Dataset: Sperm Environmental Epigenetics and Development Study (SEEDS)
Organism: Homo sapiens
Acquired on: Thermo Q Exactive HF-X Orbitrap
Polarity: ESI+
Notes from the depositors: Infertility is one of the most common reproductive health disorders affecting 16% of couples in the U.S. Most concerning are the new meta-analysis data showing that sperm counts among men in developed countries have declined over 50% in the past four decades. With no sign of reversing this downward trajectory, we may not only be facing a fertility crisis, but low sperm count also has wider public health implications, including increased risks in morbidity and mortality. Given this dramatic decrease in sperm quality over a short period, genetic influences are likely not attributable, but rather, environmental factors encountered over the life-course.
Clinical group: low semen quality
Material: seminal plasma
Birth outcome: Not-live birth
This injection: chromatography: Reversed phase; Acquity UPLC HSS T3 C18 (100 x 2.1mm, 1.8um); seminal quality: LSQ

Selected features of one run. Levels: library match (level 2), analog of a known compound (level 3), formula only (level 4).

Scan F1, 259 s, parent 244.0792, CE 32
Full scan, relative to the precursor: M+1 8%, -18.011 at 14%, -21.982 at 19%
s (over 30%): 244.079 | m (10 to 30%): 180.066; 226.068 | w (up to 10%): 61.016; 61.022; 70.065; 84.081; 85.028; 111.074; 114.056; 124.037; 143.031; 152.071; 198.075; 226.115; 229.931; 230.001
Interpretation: Ion C8H15NNaO6+, likely [M+Na]+ of C8H15NO6; structure open. Likely class: Organooxygen compounds. Estimated probability 0.99.
Structure candidates for C8H15NO6 [M+Na]+, most likely first: N-acetylglucosamine, CC(=O)NC1C(O)OC(CO)C(O)C1O (0.22); CN(C=O)C1C(O)OC(CO)C(O)C1O (0.10); N-Acetyl-D-Mannosamine, CC(=O)NC(C=O)C(O)C(O)C(O)CO (0.07); not listed (0.61)
Peaks: 244.079 C8H15NNaO6+ precursor; 226.068 C8H13NNaO5+ (H2O lost); 152.071 C8H10NO2+ (H5NaO4 lost); 143.031 C4H8NaO4+; 124.037 C4H7NNaO2+; 114.056 C5H8NO2+; 85.028 C4H5O2+; 84.081 C5H10N+; 70.065 C4H8N+

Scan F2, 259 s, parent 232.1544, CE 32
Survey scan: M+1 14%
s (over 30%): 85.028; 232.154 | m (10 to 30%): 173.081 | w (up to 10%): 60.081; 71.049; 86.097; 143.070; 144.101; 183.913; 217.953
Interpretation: Lipid CAR 4:0 (C11H22NO4, [M]+), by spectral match. (acylcarnitine).
Peaks: 232.154 C11H22NO4+ precursor; 173.081 C8H13O4+ (C3H9N lost); 144.101 C7H14NO2+ (C4H8O2 lost); 85.028 C4H5O2+; 71.049 C4H7O+; 60.081 C3H10N+

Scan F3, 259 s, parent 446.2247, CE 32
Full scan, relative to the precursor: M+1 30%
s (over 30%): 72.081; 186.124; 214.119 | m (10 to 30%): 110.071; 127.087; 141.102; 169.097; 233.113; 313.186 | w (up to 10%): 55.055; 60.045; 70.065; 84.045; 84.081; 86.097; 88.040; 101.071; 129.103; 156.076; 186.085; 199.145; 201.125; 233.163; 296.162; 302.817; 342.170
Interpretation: Ion C18H32N5O8+, likely [M+H]+ of C18H31N5O8; structure open. Likely class: Polypeptides. Estimated probability 0.99.
Structure candidates for C18H31N5O8 [M+H]+, most likely first: CC(C)C(NC(=O)C(N)CC(N)=O)C(=O)NC(C(=O)NC(CC(=O)O)C(=O)O)C(C)C (in silico) (0.16); not listed (0.84)
Peaks: 313.186 C13H29O8+; 233.113 C9H17N2O5+; 214.119 C9H16N3O3+; 186.124 C8H16N3O2+; 169.097 C8H13N2O2+; 156.076 C6H10N3O2+; 141.102 C7H13N2O+; 127.087 C6H11N2O+; 110.071 C5H8N3+; 86.097 C5H12N+; 72.081 C4H10N+

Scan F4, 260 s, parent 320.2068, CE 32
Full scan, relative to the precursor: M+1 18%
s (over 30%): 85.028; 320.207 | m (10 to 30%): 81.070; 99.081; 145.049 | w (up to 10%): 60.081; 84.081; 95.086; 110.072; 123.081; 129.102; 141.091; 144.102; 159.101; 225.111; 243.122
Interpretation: Fragments are those of a acylcarnitine. Mass fits CAR 8:0;O2, C15H29NO6, as [M+H]+.
Peaks: 320.207 C15H30NO6+ precursor; 243.122 C12H19O5+ (C3H11NO lost); 225.111 C12H17O4+ (C3H13NO2 lost); 145.049 C6H9O4+; 144.102 C7H14NO2+; 123.081 C8H11O+; 99.081 C6H11O+; 95.086 C7H11+; 85.028 C4H5O2+; 81.070 C6H9+; 60.081 C3H10N+

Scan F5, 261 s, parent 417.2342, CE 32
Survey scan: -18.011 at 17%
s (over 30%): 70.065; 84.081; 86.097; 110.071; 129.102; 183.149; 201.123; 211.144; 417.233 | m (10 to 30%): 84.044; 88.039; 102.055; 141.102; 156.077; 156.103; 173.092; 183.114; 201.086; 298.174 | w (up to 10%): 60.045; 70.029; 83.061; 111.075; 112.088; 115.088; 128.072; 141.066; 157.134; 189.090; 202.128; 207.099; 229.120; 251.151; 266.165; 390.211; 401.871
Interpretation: Ion C18H33N4O7+, likely [M+H]+ of C18H32N4O7; structure open. Likely class: Polypeptides. Estimated probability 0.91.
Structure candidates for C18H32N4O7 [M+H]+, most likely first: CC(C)CC(NC(=O)C1CCCN1)C(=O)NC(CO)C(=O)NC(C(=O)O)C(C)O (in silico) (0.12); CCC(C)C(NC(=O)C1CCCN1)C(=O)NC(CO)C(=O)NC(C(=O)O)C(C)O (in silico) (0.06); not listed (0.82)
Peaks: 417.233 C18H33N4O7+ precursor; 266.165 C17H20N3+; 251.151 C12H19N4O2+; 211.144 C11H19N2O2+; 207.099 C7H15N2O5+; 201.123 C9H17N2O3+; 183.149 C10H19N2O+; 173.092 C7H13N2O3+; 157.134 C8H17N2O+; 156.077 C6H10N3O2+; 141.102 C7H13N2O+; 141.066 C6H9N2O2+; 129.102 C6H13N2O+; 115.088 C5H11N2O+; 112.088 C5H10N3+; 110.071 C5H8N3+; 102.055 C4H8NO2+; 88.039 C3H6NO2+; 86.097 C5H12N+; 84.081 C5H10N+; 84.044 C4H6NO+; 83.061 C4H7N2+; 70.065 C4H8N+; 70.029 C3H4NO+; 60.045 C2H6NO+

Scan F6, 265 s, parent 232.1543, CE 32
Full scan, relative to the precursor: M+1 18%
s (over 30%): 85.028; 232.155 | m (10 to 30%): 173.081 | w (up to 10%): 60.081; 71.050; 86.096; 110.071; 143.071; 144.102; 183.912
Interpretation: C11H22NO4, seen as [M]+: CAR 4:0. Class: acylcarnitine.
Peaks: 232.155 C11H22NO4+ precursor; 173.081 C8H13O4+ (C3H9N lost); 144.102 C7H14NO2+ (C4H8O2 lost); 85.028 C4H5O2+; 71.050 C4H7O+; 60.081 C3H10N+

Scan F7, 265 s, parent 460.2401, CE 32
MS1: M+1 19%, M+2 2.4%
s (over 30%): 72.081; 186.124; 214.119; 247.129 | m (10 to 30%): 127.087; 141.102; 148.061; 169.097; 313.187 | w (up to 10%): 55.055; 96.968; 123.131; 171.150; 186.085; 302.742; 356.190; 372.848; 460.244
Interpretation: Ion C19H34N5O8+, likely [M+H]+ of C19H33N5O8; structure open. Likely class: Polypeptides. Estimated probability 1.00.
Structure candidates for C19H33N5O8 [M+H]+, most likely first: CC(C)C(NC(=O)C(N)CC(N)=O)C(=O)NC(C(=O)NC(CCC(=O)O)C(=O)O)C(C)C (in silico) (0.19); not listed (0.81)
Peaks: 460.244 C19H34N5O8+ precursor; 247.129 C10H19N2O5+; 214.119 C9H16N3O3+; 186.124 C8H16N3O2+; 169.097 C8H13N2O2+; 141.102 C7H13N2O+; 127.087 C6H11N2O+; 72.081 C4H10N+

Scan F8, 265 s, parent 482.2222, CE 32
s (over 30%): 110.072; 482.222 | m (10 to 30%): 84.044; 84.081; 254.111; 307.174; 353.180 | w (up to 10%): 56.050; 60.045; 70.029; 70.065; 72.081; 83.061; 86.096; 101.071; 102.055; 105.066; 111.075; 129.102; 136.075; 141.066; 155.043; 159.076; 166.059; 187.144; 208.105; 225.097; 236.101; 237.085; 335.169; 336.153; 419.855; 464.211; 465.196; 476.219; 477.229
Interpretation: Ion C19H33N5NaO8+, likely [M+Na]+ of C19H33N5O8; structure open. Estimated probability 0.97.
Structure candidates for C19H33N5O8 [M+Na]+, most likely first: CC(C)C(NC(=O)C(N)CC(N)=O)C(=O)NC(C(=O)NC(CCC(=O)O)C(=O)O)C(C)C (in silico) (0.18); not listed (0.82)
Peaks: 482.222 C19H33N5NaO8+ precursor; 465.196 C19H30N4NaO8+ (NH3 lost); 464.211 C19H31N5NaO7+ (H2O lost); 353.180 C14H26N4NaO5+; 336.153 C14H23N3NaO5+; 307.174 C13H24N4NaO3+; 254.111 C9H17N3NaO4+; 237.085 C9H14N2NaO4+; 236.101 C9H15N3NaO3+; 208.105 C8H15N3NaO2+; 187.144 C9H19N2O2+; 166.059 C5H9N3NaO2+; 159.076 C6H11N2O3+; 155.043 C4H8N2NaO3+; 141.066 C6H9N2O2+; 136.075 C8H10NO+; 129.102 C6H13N2O+; 110.072 C5H8N3+; 105.066 C3H9N2O2+; 102.055 C4H8NO2+; 101.071 C4H9N2O+; 86.096 C5H12N+; 84.081 C5H10N+; 84.044 C4H6NO+; 83.061 C4H7N2+; 72.081 C4H10N+; 70.065 C4H8N+; 70.029 C3H4NO+; 60.045 C2H6NO+; 56.050 C3H6N+

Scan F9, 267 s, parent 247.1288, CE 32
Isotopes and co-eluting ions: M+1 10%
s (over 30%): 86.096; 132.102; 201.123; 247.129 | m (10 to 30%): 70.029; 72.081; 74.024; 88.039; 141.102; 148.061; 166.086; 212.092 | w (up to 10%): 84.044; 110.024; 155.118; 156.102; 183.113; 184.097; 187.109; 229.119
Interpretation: Ion formula C10H19N2O5+; adduct and structure open. Estimated probability 1.00.
Peaks: 247.129 C10H19N2O5+ precursor; 229.119 C10H17N2O4+ (H2O lost); 212.092 C10H14NO4+ (H2O + NH3 lost); 201.123 C9H17N2O3+ (CH2O2 lost); 183.113 C9H15N2O2+ (CH2O2 + H2O lost); 166.086 C9H12NO2+ (CH7NO3 lost); 155.118 C8H15N2O+ (C2H4O4 lost); 148.061 C5H10NO4+ (C5H9NO lost); 141.102 C7H13N2O+; 132.102 C6H14NO2+; 88.039 C3H6NO2+; 86.096 C5H12N+; 74.024 C2H4NO2+; 72.081 C4H10N+; 70.029 C3H4NO+

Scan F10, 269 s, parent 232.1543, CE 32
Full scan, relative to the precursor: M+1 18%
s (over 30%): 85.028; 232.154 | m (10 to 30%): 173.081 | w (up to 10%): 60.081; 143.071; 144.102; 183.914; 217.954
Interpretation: [M+H]+ of CAR 4:0, C11H21NO4 (rule-based lipid annotation). Branching and the place of the chain on the backbone are not determined.
Peaks: 232.154 C11H22NO4+ precursor; 173.081 C8H13O4+ (C3H9N lost); 143.071 C7H11O3+ (C4H11NO lost); 85.028 C4H5O2+; 60.081 C3H10N+

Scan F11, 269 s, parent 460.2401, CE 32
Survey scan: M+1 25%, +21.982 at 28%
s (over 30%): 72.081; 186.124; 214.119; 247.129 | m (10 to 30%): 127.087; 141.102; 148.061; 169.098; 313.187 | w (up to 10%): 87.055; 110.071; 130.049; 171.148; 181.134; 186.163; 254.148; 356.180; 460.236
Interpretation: Ion C19H34N5O8+, likely [M+H]+ of C19H33N5O8; structure open. Likely class: Polypeptides. Estimated probability 1.00.
Structure candidates for C19H33N5O8 [M+H]+, most likely first: CC(C)C(NC(=O)C(N)CC(N)=O)C(=O)NC(C(=O)NC(CCC(=O)O)C(=O)O)C(C)C (in silico) (0.19); not listed (0.81)
Peaks: 460.236 C19H34N5O8+ precursor; 313.187 C14H25N4O4+; 247.129 C10H19N2O5+; 214.119 C9H16N3O3+; 186.124 C8H16N3O2+; 169.098 C8H13N2O2+; 148.061 C5H10NO4+; 141.102 C7H13N2O+; 127.087 C6H11N2O+; 72.081 C4H10N+

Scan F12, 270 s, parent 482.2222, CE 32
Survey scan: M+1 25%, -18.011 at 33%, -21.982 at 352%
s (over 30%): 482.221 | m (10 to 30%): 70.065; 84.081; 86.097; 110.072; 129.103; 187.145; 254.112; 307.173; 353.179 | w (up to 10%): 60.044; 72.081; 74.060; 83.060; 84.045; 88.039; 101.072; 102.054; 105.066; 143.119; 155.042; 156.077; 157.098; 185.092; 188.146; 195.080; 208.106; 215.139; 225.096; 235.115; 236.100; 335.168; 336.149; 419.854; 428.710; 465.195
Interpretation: Ion C19H33N5NaO8+, likely [M+Na]+ of C19H33N5O8; structure open. Estimated probability 0.97.
Structure candidates for C19H33N5O8 [M+Na]+, most likely first: CC(C)C(NC(=O)C(N)CC(N)=O)C(=O)NC(C(=O)NC(CCC(=O)O)C(=O)O)C(C)C (in silico) (0.18); not listed (0.82)
Peaks: 482.221 C19H33N5NaO8+ precursor; 465.195 C19H30N4NaO8+ (NH3 lost); 353.179 C14H26N4NaO5+; 336.149 C9H23N5NaO7+; 335.168 C13H28NaO8+; 307.173 C13H24N4NaO3+; 254.112 C9H17N3NaO4+; 215.139 C10H19N2O3+; 208.106 C8H15N3NaO2+; 195.080 C14H11O+; 187.145 C9H19N2O2+; 185.092 C8H13N2O3+; 156.077 C6H10N3O2+; 129.103 C6H13N2O+; 110.072 C5H8N3+; 105.066 C3H9N2O2+; 102.054 C4H8NO2+; 101.072 C4H9N2O+; 88.039 C3H6NO2+; 86.097 C5H12N+; 84.081 C5H10N+; 84.045 C4H6NO+; 83.060 C4H7N2+; 74.060 C3H8NO+; 72.081 C4H10N+; 70.065 C4H8N+; 60.044 C2H6NO+
